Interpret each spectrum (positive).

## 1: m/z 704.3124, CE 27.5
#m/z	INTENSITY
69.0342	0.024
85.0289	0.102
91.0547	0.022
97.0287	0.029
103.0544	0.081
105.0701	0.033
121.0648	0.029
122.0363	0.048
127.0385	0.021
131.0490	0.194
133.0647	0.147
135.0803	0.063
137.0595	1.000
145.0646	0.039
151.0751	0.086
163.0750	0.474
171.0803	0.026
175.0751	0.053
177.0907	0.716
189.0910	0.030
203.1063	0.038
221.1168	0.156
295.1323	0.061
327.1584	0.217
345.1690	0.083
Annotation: Ion C32H50NO16+, likely [M+NH4]+ of C32H46O16; structure open. Class: Lignan glycosides.
Possible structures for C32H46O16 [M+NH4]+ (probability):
  Secoisolariciresinol diglucoside, COc1cc(CC(COC2OC(CO)C(O)C(O)C2O)C(COC2OC(CO)C(O)C(O)C2O)Cc2ccc(O)c(OC)c2)ccc1O, p=30%
  COc1cc(CC(C)(OC2OC(CO)C(O)C(O)C2O)C(C)(Cc2ccc(O)c(OC)c2)OC2OC(CO)C(O)C(O)C2O)ccc1O, p=5%
  something else, p=65%
Peak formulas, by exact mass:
  345.1690 = C20H25O5+
  327.1584 = C20H23O4+
  295.1323 = C19H19O3+
  221.1168 = C13H17O3+
  177.0907 = C11H13O2+
  175.0751 = C11H11O2+
  163.0750 = C10H11O2+
  151.0751 = C9H11O2+
  137.0595 = C8H9O2+
  135.0803 = C9H11O+
  133.0647 = C9H9O+
  131.0490 = C9H7O+
  103.0544 = C8H7+
  85.0289 = C4H5O2+

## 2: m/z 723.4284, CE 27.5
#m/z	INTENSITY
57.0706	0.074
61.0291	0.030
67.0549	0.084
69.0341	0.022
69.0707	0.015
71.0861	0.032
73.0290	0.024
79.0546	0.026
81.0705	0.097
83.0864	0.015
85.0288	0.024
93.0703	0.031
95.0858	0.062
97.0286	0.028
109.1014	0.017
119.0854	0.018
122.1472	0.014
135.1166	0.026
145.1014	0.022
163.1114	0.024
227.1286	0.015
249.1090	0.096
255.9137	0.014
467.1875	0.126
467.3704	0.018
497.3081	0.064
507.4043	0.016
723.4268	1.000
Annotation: Ion C37H64NaO12+, likely [M+Na]+ of C37H64O12; structure open.
Peak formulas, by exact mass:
  723.4268 = C37H64NaO12+ precursor
  497.3081 = C25H46NaO8+
  467.3704 = C26H52NaO5+
  467.1875 = C21H32NaO10+
  249.1090 = C12H18NaO4+
  227.1286 = C12H19O4+
  163.1114 = C11H15O+
  145.1014 = C11H13+
  135.1166 = C10H15+
  119.0854 = C9H11+
  109.1014 = C8H13+
  97.0286 = C5H5O2+
  95.0858 = C7H11+
  93.0703 = C7H9+
  85.0288 = C4H5O2+
  83.0864 = C6H11+
  81.0705 = C6H9+
  79.0546 = C6H7+
  73.0290 = C3H5O2+
  71.0861 = C5H11+
  69.0707 = C5H9+
  69.0341 = C4H5O+
  67.0549 = C5H7+
  61.0291 = C2H5O2+
  57.0706 = C4H9+

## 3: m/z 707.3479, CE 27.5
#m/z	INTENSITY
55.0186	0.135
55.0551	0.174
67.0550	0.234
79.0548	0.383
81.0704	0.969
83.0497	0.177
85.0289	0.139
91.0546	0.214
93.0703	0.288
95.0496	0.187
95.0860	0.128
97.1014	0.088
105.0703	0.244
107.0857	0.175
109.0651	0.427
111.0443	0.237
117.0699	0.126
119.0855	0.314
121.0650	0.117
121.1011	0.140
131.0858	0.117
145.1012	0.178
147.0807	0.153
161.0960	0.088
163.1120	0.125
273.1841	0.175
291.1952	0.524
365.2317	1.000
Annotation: Ion formula C33H55O16+; adduct and structure open.
Peak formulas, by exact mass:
  365.2317 = C21H33O5+
  291.1952 = C18H27O3+
  273.1841 = C18H25O2+
  163.1120 = C11H15O+
  161.0960 = C11H13O+
  147.0807 = C10H11O+
  145.1012 = C11H13+
  131.0858 = C10H11+
  121.1011 = C9H13+
  121.0650 = C8H9O+
  119.0855 = C9H11+
  117.0699 = C9H9+
  111.0443 = C6H7O2+
  109.0651 = C7H9O+
  107.0857 = C8H11+
  105.0703 = C8H9+
  97.1014 = C7H13+
  95.0860 = C7H11+
  95.0496 = C6H7O+
  93.0703 = C7H9+
  91.0546 = C7H7+
  85.0289 = C4H5O2+
  83.0497 = C5H7O+
  81.0704 = C6H9+
  79.0548 = C6H7+
  67.0550 = C5H7+
  55.0551 = C4H7+
  55.0186 = C3H3O+

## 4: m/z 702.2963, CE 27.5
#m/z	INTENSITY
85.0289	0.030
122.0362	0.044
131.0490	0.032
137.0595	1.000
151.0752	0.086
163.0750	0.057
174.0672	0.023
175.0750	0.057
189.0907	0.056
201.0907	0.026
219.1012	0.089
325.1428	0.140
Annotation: Level 3: related to the [M+NH4]+ ion of Secoisolariciresinol diglucoside, COc1cc(CC(COC2OC(CO)C(O)C(O)C2O)C(COC2OC(CO)C(O)C(O)C2O)Cc2ccc(O)c(OC)c2)ccc1O, with -H2 (-2.0157 Da). So [M+NH4]+ of C32H44O16. The formula is firmer than the structure.
Peak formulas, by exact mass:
  325.1428 = C20H21O4+
  219.1012 = C13H15O3+
  201.0907 = C13H13O2+
  189.0907 = C12H13O2+
  175.0750 = C11H11O2+
  163.0750 = C10H11O2+
  151.0752 = C9H11O2+
  137.0595 = C8H9O2+
  131.0490 = C9H7O+
  85.0289 = C4H5O2+

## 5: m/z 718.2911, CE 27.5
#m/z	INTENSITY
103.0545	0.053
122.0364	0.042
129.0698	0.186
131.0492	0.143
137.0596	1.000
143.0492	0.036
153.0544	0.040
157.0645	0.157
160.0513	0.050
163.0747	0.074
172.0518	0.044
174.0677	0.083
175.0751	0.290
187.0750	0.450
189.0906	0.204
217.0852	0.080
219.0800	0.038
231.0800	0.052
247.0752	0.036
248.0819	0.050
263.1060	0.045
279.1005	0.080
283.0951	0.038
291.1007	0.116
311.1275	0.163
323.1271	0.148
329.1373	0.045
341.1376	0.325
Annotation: Ion C32H48NO17+, likely [M+NH4]+ of C32H44O17; structure open. Class: Lignan glycosides.
Peak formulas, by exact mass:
  341.1376 = C20H21O5+
  329.1373 = C19H21O5+
  323.1271 = C20H19O4+
  311.1275 = C19H19O4+
  291.1007 = C19H15O3+
  263.1060 = C18H15O2+
  231.0800 = C17H11O+
  217.0852 = C13H13O3+
  189.0906 = C12H13O2+
  187.0750 = C12H11O2+
  175.0751 = C11H11O2+
  163.0747 = C10H11O2+
  157.0645 = C11H9O+
  153.0544 = C8H9O3+
  137.0596 = C8H9O2+
  131.0492 = C9H7O+
  129.0698 = C10H9+
  103.0545 = C8H7+

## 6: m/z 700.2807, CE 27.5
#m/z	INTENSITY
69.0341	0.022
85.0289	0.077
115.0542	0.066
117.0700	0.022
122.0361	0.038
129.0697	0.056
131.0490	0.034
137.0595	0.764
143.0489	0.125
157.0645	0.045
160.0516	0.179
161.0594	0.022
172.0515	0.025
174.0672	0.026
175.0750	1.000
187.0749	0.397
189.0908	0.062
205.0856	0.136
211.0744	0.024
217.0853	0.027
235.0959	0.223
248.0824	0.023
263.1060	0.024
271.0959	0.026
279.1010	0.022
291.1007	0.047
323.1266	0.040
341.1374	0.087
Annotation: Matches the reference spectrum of Pinoresinol diglucoside. Formula C32H42O16, ion [M+NH4]+, structure COc1cc(C2OCC3C(c4ccc(OC5OC(CO)C(O)C(O)C5O)c(OC)c4)OCC23)ccc1OC1OC(CO)C(O)C(O)C1O. Regioisomers cannot be ruled out by MS2.
Peak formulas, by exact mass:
  291.1007 = C19H15O3+
  279.1010 = C18H15O3+
  263.1060 = C18H15O2+
  189.0908 = C12H13O2+
  187.0749 = C12H11O2+
  175.0750 = C11H11O2+
  161.0594 = C10H9O2+
  160.0516 = C10H8O2+•
  157.0645 = C11H9O+
  143.0489 = C10H7O+
  137.0595 = C8H9O2+
  131.0490 = C9H7O+
  129.0697 = C10H9+
  117.0700 = C9H9+
  115.0542 = C9H7+
  85.0289 = C4H5O2+
  69.0341 = C4H5O+

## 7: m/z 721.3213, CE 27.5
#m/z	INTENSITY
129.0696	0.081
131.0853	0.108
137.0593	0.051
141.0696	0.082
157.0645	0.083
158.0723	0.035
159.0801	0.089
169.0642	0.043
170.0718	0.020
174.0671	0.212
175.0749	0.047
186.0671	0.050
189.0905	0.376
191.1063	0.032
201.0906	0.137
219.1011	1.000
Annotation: Ion formula C40H49O12+; adduct and structure open. Class: Aryltetralin lignans.
Possible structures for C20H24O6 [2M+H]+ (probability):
  Isolariciresinol, COc1cc(C2c3cc(O)c(OC)cc3CC(CO)C2CO)ccc1O, p=30%
  something else, p=70%
Peak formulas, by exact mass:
  219.1011 = C13H15O3+
  201.0906 = C13H13O2+
  189.0905 = C12H13O2+
  175.0749 = C11H11O2+
  174.0671 = C11H10O2+•
  169.0642 = C12H9O+
  159.0801 = C11H11O+
  157.0645 = C11H9O+
  141.0696 = C11H9+
  137.0593 = C8H9O2+
  131.0853 = C10H11+
  129.0696 = C10H9+

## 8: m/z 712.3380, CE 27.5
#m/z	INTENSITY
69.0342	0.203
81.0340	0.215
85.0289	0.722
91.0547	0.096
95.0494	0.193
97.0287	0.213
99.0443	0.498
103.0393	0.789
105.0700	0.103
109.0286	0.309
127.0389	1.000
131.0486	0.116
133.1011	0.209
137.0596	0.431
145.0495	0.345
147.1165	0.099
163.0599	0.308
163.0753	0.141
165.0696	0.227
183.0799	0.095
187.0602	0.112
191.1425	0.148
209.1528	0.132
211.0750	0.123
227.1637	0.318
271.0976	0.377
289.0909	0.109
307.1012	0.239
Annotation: Ion C31H54NO17+, likely [M+NH4]+ of C31H50O17; structure open. Class: Saccharolipids.
Peak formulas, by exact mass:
  289.0909 = C12H17O8+
  271.0976 = C16H15O4+
  227.1637 = C13H23O3+
  211.0750 = C14H11O2+
  209.1528 = C13H21O2+
  191.1425 = C13H19O+
  187.0602 = C8H11O5+
  183.0799 = C13H11O+
  165.0696 = C13H9+
  163.0753 = C10H11O2+
  163.0599 = C6H11O5+
  147.1165 = C11H15+
  145.0495 = C6H9O4+
  137.0596 = C8H9O2+
  133.1011 = C10H13+
  131.0486 = C9H7O+
  127.0389 = C6H7O3+
  109.0286 = C6H5O2+
  105.0700 = C8H9+
  103.0393 = C4H7O3+
  99.0443 = C5H7O2+
  97.0287 = C5H5O2+
  95.0494 = C6H7O+
  91.0547 = C7H7+
  85.0289 = C4H5O2+
  81.0340 = C5H5O+
  69.0342 = C4H5O+

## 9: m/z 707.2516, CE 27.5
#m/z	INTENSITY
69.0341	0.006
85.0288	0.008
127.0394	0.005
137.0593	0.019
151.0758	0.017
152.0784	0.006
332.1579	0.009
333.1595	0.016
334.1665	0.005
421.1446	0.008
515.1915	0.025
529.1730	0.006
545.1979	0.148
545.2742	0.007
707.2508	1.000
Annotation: Ion C32H44NaO16+, likely [M+Na]+ of C32H44O16; structure open.
Possible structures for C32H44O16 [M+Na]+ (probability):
  Clemastanin B, COc1cc(CC2COC(c3ccc(OC4OC(CO)C(O)C(O)C4O)c(OC)c3)C2CO)ccc1OC1OC(CO)C(O)C(O)C1O, p=8%
  COc1cc(CC(COC2OC(CO)C(O)C(O)C2O)=C(COC2OC(CO)C(O)C(O)C2O)Cc2ccc(O)c(OC)c2)ccc1O, p=6%
  COc1cc(CC2COC(c3ccc(OC4OC(CO)C(O)C(O)C4O)c(OC)c3)C2COC2OC(CO)C(O)C(O)C2O)ccc1O (in silico), p=5%
  COc1cc(CC2COC(c3ccc(OC4OC(COC5OC(CO)C(O)C(O)C5O)C(O)C(O)C4O)c(OC)c3)C2CO)ccc1O, p=4%
  something else, p=77%
Peak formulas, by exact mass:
  707.2508 = C32H44NaO16+ precursor
  545.1979 = C26H34NaO11+
  529.1730 = C18H34NaO16+
  515.1915 = C27H31O10+
  151.0758 = C9H11O2+
  137.0593 = C8H9O2+
  85.0288 = C4H5O2+
  69.0341 = C4H5O+

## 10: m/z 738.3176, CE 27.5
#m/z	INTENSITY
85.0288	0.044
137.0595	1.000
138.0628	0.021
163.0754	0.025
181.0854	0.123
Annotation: Ion C32H52NO18+, likely [M+NH4]+ of C32H48O18; structure open.
Peak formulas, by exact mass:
  181.0854 = C10H13O3+
  137.0595 = C8H9O2+
  85.0288 = C4H5O2+

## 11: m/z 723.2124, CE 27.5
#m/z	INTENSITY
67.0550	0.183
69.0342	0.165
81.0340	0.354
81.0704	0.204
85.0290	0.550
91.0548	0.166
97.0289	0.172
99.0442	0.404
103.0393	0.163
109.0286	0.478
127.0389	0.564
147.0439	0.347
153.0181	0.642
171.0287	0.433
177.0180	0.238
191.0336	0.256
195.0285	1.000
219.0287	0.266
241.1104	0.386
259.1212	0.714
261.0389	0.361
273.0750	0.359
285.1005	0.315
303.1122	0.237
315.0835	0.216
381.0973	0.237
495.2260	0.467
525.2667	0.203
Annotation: Ion C33H39O18+, likely [M+H]+ of C33H38O18; structure open. Class: Flavonoids.
Peak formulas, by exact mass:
  381.0973 = C21H17O7+
  273.0750 = C15H13O5+
  261.0389 = C13H9O6+
  219.0287 = C11H7O5+
  195.0285 = C9H7O5+
  191.0336 = C10H7O4+
  177.0180 = C9H5O4+
  171.0287 = C7H7O5+
  153.0181 = C7H5O4+
  147.0439 = C9H7O2+
  127.0389 = C6H7O3+
  109.0286 = C6H5O2+
  103.0393 = C4H7O3+
  99.0442 = C5H7O2+
  97.0289 = C5H5O2+
  91.0548 = C7H7+
  85.0290 = C4H5O2+
  81.0704 = C6H9+
  81.0340 = C5H5O+
  69.0342 = C4H5O+
  67.0550 = C5H7+

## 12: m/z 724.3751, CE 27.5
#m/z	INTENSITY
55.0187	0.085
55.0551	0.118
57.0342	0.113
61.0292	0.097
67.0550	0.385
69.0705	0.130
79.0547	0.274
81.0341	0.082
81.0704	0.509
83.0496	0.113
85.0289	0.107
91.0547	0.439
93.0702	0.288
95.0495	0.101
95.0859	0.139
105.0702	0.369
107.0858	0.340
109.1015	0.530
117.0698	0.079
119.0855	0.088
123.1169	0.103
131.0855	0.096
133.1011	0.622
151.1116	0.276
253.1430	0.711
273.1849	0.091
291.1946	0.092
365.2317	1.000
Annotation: Ion C33H58NO16+, likely [M+NH4]+ of C33H54O16; structure open.
Peak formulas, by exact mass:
  365.2317 = C21H33O5+
  291.1946 = C18H27O3+
  273.1849 = C18H25O2+
  253.1430 = C14H21O4+
  151.1116 = C10H15O+
  133.1011 = C10H13+
  131.0855 = C10H11+
  123.1169 = C9H15+
  119.0855 = C9H11+
  117.0698 = C9H9+
  109.1015 = C8H13+
  107.0858 = C8H11+
  105.0702 = C8H9+
  95.0859 = C7H11+
  95.0495 = C6H7O+
  93.0702 = C7H9+
  91.0547 = C7H7+
  85.0289 = C4H5O2+
  83.0496 = C5H7O+
  81.0704 = C6H9+
  81.0341 = C5H5O+
  79.0547 = C6H7+
  69.0705 = C5H9+
  67.0550 = C5H7+
  61.0292 = C2H5O2+
  57.0342 = C3H5O+
  55.0551 = C4H7+
  55.0187 = C3H3O+

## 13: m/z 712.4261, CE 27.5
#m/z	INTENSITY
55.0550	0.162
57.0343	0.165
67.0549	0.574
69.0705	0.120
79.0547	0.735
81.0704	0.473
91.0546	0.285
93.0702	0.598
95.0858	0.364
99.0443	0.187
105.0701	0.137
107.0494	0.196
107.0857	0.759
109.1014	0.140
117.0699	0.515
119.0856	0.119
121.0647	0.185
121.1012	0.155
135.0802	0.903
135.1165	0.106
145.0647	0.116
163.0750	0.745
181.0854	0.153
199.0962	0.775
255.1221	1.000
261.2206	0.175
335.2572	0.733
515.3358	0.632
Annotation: Ion C37H62NO12+, likely [M+NH4]+ of C37H58O12; structure open.
Peak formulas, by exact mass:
  515.3358 = C31H47O6+
  335.2572 = C21H35O3+
  261.2206 = C18H29O+
  255.1221 = C13H19O5+
  199.0962 = C10H15O4+
  181.0854 = C10H13O3+
  163.0750 = C10H11O2+
  145.0647 = C10H9O+
  135.1165 = C10H15+
  135.0802 = C9H11O+
  121.1012 = C9H13+
  121.0647 = C8H9O+
  119.0856 = C9H11+
  117.0699 = C9H9+
  109.1014 = C8H13+
  107.0857 = C8H11+
  107.0494 = C7H7O+
  105.0701 = C8H9+
  99.0443 = C5H7O2+
  95.0858 = C7H11+
  93.0702 = C7H9+
  91.0546 = C7H7+
  81.0704 = C6H9+
  79.0547 = C6H7+
  69.0705 = C5H9+
  67.0549 = C5H7+
  57.0343 = C3H5O+
  55.0550 = C4H7+

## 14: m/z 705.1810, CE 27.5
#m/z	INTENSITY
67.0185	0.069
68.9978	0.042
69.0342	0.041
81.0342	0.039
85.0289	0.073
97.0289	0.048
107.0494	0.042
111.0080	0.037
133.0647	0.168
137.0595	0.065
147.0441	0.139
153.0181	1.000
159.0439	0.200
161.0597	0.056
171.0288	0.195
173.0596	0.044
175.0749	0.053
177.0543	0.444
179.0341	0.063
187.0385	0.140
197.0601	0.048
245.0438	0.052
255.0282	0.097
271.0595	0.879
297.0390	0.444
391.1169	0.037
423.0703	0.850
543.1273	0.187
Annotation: Ion C36H33O15+, likely [M+H]+ of C36H32O15; structure open. Class: Flavonoids.
Peak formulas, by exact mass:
  543.1273 = C30H23O10+
  423.0703 = C22H15O9+
  297.0390 = C16H9O6+
  271.0595 = C15H11O5+
  245.0438 = C13H9O5+
  197.0601 = C13H9O2+
  187.0385 = C11H7O3+
  179.0341 = C9H7O4+
  177.0543 = C10H9O3+
  175.0749 = C11H11O2+
  173.0596 = C11H9O2+
  171.0288 = C7H7O5+
  161.0597 = C10H9O2+
  159.0439 = C10H7O2+
  153.0181 = C7H5O4+
  147.0441 = C9H7O2+
  137.0595 = C8H9O2+
  133.0647 = C9H9O+
  107.0494 = C7H7O+
  97.0289 = C5H5O2+
  85.0289 = C4H5O2+
  69.0342 = C4H5O+
  68.9978 = C3HO2+
  67.0185 = C4H3O+

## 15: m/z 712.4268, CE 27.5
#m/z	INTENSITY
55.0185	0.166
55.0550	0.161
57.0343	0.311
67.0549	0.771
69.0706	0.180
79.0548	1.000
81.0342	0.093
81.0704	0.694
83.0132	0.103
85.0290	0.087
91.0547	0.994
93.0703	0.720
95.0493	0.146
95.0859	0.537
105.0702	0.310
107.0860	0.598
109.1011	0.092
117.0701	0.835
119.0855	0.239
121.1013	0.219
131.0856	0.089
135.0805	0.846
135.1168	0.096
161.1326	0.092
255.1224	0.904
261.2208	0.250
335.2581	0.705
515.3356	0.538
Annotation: Ion C37H62NO12+, likely [M+NH4]+ of C37H58O12; structure open.
Peak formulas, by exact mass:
  515.3356 = C31H47O6+
  335.2581 = C21H35O3+
  261.2208 = C18H29O+
  255.1224 = C13H19O5+
  161.1326 = C12H17+
  135.1168 = C10H15+
  135.0805 = C9H11O+
  131.0856 = C10H11+
  121.1013 = C9H13+
  119.0855 = C9H11+
  117.0701 = C9H9+
  109.1011 = C8H13+
  107.0860 = C8H11+
  105.0702 = C8H9+
  95.0859 = C7H11+
  95.0493 = C6H7O+
  93.0703 = C7H9+
  91.0547 = C7H7+
  85.0290 = C4H5O2+
  83.0132 = C4H3O2+
  81.0704 = C6H9+
  81.0342 = C5H5O+
  79.0548 = C6H7+
  69.0706 = C5H9+
  67.0549 = C5H7+
  57.0343 = C3H5O+
  55.0550 = C4H7+
  55.0185 = C3H3O+

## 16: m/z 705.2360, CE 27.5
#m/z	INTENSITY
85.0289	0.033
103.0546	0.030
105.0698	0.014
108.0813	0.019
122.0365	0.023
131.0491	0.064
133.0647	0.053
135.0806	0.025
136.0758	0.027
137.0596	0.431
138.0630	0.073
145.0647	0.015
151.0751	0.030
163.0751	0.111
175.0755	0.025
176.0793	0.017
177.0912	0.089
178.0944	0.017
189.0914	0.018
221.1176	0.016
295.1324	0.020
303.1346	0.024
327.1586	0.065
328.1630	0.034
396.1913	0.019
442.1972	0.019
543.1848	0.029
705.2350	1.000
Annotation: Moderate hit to Pinoresinol diglucoside, COc1cc(C2OCC3C(c4ccc(OC5OC(CO)C(O)C(O)C5O)c(OC)c4)OCC23)ccc1OC1OC(CO)C(O)C(O)C1O; C32H42O16 as [M+Na]+. The formula is firmer than the structure. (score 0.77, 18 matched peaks).
Peak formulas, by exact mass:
  705.2350 = C32H42NaO16+ precursor
  543.1848 = C26H32NaO11+
  189.0914 = C12H13O2+
  175.0755 = C11H11O2+
  163.0751 = C10H11O2+
  151.0751 = C9H11O2+
  145.0647 = C10H9O+
  137.0596 = C8H9O2+
  135.0806 = C9H11O+
  133.0647 = C9H9O+
  131.0491 = C9H7O+
  85.0289 = C4H5O2+

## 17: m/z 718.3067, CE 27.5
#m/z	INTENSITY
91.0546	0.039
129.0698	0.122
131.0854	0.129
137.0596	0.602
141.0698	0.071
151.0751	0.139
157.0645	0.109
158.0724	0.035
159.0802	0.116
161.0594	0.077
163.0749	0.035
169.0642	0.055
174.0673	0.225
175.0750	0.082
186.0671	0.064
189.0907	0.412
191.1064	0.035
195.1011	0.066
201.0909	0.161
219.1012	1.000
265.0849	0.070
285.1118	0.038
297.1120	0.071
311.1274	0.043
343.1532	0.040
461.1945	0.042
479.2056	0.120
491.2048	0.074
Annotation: Ion C36H48NO14+, likely [M+NH4]+ of C36H44O14; structure open. Class: 2-arylbenzofuran flavonoids.
Peak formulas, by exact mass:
  491.2048 = C29H31O7+
  479.2056 = C28H31O7+
  461.1945 = C28H29O6+
  343.1532 = C20H23O5+
  311.1274 = C19H19O4+
  297.1120 = C18H17O4+
  219.1012 = C13H15O3+
  201.0909 = C13H13O2+
  195.1011 = C11H15O3+
  189.0907 = C12H13O2+
  175.0750 = C11H11O2+
  174.0673 = C11H10O2+•
  169.0642 = C12H9O+
  161.0594 = C10H9O2+
  159.0802 = C11H11O+
  157.0645 = C11H9O+
  151.0751 = C9H11O2+
  141.0698 = C11H9+
  137.0596 = C8H9O2+
  131.0854 = C10H11+
  129.0698 = C10H9+

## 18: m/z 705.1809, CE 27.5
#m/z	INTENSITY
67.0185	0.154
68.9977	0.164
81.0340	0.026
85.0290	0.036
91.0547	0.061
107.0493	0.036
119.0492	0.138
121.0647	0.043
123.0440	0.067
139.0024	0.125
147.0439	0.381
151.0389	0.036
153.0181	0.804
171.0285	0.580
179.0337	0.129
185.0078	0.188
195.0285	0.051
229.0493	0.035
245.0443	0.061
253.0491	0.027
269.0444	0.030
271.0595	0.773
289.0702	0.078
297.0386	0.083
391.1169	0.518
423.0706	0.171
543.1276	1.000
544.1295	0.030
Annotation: Ion C36H33O15+, likely [M+H]+ of C36H32O15; structure open. Class: Flavonoids.
Possible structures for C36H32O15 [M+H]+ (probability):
  O=C1CC(c2ccc(O)c(-c3c(OC4OC(CO)C(O)C(O)C4O)cc(O)c4c3OC(c3ccc(O)cc3)CC4=O)c2)Oc2cc(O)cc(O)c21 (in silico), p=7%
  O=C1CC(c2ccc(Oc3c(OC4OC(CO)C(O)C(O)C4O)cc4c(c3O)C(=O)CC(c3ccc(O)cc3)O4)cc2)Oc2cc(O)cc(O)c21 (in silico), p=6%
  something else, p=87%
Peak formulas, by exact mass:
  543.1276 = C30H23O10+
  423.0706 = C22H15O9+
  391.1169 = C23H19O6+
  297.0386 = C16H9O6+
  289.0702 = C15H13O6+
  271.0595 = C15H11O5+
  245.0443 = C13H9O5+
  195.0285 = C9H7O5+
  185.0078 = C7H5O6+
  179.0337 = C9H7O4+
  171.0285 = C7H7O5+
  153.0181 = C7H5O4+
  147.0439 = C9H7O2+
  123.0440 = C7H7O2+
  121.0647 = C8H9O+
  119.0492 = C8H7O+
  91.0547 = C7H7+
  68.9977 = C3HO2+
  67.0185 = C4H3O+

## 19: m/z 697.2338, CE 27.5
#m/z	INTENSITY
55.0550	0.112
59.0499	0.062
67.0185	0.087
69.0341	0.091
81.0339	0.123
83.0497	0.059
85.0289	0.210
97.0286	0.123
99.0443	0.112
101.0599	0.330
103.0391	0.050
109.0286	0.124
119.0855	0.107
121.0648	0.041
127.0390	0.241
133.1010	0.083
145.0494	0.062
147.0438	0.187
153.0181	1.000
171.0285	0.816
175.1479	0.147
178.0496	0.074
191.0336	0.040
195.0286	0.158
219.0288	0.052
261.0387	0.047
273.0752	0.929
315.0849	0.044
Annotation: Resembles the [M+H]+ spectrum of Melitidin (CC1OC(OC2C(Oc3cc(O)c4c(c3)OC(c3ccc(O)cc3)CC4=O)OC(COC(=O)CC(C)(O)CC(=O)O)C(O)C2O)C(O)C(O)C1O, m/z 725.2287); the precursor differs by -CO. So [M+H]+ of C32H40O17. The scaffold is a hypothesis. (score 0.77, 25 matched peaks).
Peak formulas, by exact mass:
  273.0752 = C15H13O5+
  261.0387 = C13H9O6+
  219.0288 = C11H7O5+
  195.0286 = C9H7O5+
  191.0336 = C10H7O4+
  171.0285 = C7H7O5+
  153.0181 = C7H5O4+
  147.0438 = C9H7O2+
  145.0494 = C6H9O4+
  127.0390 = C6H7O3+
  121.0648 = C8H9O+
  109.0286 = C6H5O2+
  103.0391 = C4H7O3+
  101.0599 = C5H9O2+
  99.0443 = C5H7O2+
  97.0286 = C5H5O2+
  85.0289 = C4H5O2+
  83.0497 = C5H7O+
  81.0339 = C5H5O+
  69.0341 = C4H5O+
  55.0550 = C4H7+

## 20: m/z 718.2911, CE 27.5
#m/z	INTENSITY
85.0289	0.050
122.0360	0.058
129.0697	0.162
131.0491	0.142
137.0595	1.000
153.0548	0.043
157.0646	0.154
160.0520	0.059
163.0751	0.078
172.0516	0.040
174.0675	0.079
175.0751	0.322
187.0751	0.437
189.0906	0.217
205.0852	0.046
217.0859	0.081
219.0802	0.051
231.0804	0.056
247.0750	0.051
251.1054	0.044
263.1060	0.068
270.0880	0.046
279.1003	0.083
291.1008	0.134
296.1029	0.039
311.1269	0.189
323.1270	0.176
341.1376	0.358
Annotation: Ion C32H48NO17+, likely [M+NH4]+ of C32H44O17; structure open. Class: Lignan glycosides.
Peak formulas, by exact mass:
  341.1376 = C20H21O5+
  323.1270 = C20H19O4+
  311.1269 = C19H19O4+
  291.1008 = C19H15O3+
  263.1060 = C18H15O2+
  247.0750 = C17H11O2+
  231.0804 = C17H11O+
  219.0802 = C16H11O+
  217.0859 = C13H13O3+
  205.0852 = C12H13O3+
  189.0906 = C12H13O2+
  187.0751 = C12H11O2+
  175.0751 = C11H11O2+
  163.0751 = C10H11O2+
  157.0646 = C11H9O+
  153.0548 = C8H9O3+
  137.0595 = C8H9O2+
  131.0491 = C9H7O+
  129.0697 = C10H9+
  85.0289 = C4H5O2+

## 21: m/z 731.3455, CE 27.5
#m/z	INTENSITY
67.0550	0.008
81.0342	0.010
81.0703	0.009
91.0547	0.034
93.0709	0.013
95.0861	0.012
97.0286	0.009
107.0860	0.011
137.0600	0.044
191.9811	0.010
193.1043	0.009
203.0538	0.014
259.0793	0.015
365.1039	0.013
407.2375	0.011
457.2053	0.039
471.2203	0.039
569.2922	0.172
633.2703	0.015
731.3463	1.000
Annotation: Ion C33H56NaO16+, likely [M+Na]+ of C33H56O16; structure open.
Peak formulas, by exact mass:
  731.3463 = C33H56NaO16+ precursor
  569.2922 = C27H46NaO11+
  471.2203 = C21H36NaO10+
  259.0793 = C9H16NaO7+
  137.0600 = C8H9O2+
  107.0860 = C8H11+
  97.0286 = C5H5O2+
  95.0861 = C7H11+
  93.0709 = C7H9+
  91.0547 = C7H7+
  81.0703 = C6H9+
  81.0342 = C5H5O+
  67.0550 = C5H7+

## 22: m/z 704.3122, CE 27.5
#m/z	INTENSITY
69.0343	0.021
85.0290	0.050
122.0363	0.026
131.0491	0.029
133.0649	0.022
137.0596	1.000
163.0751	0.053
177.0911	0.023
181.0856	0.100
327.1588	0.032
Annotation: Ion C32H50NO16+, likely [M+NH4]+ of C32H46O16; structure open. Class: Lignan glycosides.
Possible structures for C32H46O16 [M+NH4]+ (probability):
  Secoisolariciresinol diglucoside, COc1cc(CC(COC2OC(CO)C(O)C(O)C2O)C(COC2OC(CO)C(O)C(O)C2O)Cc2ccc(O)c(OC)c2)ccc1O, p=30%
  COc1cc(CC(C)(OC2OC(CO)C(O)C(O)C2O)C(C)(Cc2ccc(O)c(OC)c2)OC2OC(CO)C(O)C(O)C2O)ccc1O, p=5%
  something else, p=65%
Peak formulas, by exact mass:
  181.0856 = C10H13O3+
  163.0751 = C10H11O2+
  137.0596 = C8H9O2+
  85.0290 = C4H5O2+

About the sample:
Species named by the depositors: Cycas revoluta
Mass spectrometer: Q Exactive
Project: Reference metabolome of Cycas revoluta, several tissues, redundant spectra removed
